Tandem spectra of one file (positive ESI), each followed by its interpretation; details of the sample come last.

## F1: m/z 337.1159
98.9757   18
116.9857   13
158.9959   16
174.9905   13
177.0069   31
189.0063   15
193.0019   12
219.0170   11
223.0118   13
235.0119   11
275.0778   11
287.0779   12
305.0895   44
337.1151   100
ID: Ion C17H18N2NaO4+, likely [M+Na]+ of C17H18N2O4; structure open. Likely class: Harmala alkaloids. This ion alone may not settle the call. Estimated probability 0.92. Observed at 0.3 min.
Peak assignments: 337.1151 = C17H18N2NaO4+ (precursor) | 305.0895 = C16H14N2NaO3+

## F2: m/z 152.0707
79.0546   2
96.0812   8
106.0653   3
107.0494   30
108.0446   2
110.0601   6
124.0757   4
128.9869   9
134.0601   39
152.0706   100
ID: Level 3: related to the [M+H-H2O]+ ion of 3,4-dihydroxyphenylglycol, OCC(O)c1ccc(O)c(O)c1, with +HN -O (-0.9840 Da). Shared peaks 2, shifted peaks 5. Ion formula C8H10NO2+. Treat the relationship as a lead only. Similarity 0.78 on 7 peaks. Observed at 0.5 min.
Peak assignments: 152.0706 = C8H10NO2+ (precursor) | 134.0601 = C8H8NO+ | 124.0757 = C7H10NO+ | 110.0601 = C6H8NO+ | 108.0446 = C6H6NO+ | 107.0494 = C7H7O+ | 106.0653 = C7H8N+ | 96.0812 = C6H10N+ | 79.0546 = C6H7+

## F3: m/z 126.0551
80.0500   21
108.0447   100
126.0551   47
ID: Ion C6H8NO2+, likely [M+H]+ of C6H7NO2; structure open. Estimated probability 0.82. Observed at 0.3 min.
Peak assignments: 126.0551 = C6H8NO2+ (precursor) | 108.0447 = C6H6NO+ | 80.0500 = C5H6N+

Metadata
Organisms in the study include: Botrytis cinerea, Bacillus subtilis
Mass spectrometer: Q Exactive HF
Sample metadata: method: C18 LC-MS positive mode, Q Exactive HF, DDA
Data set: Botrytis-Bacillus - Interaction
Tags: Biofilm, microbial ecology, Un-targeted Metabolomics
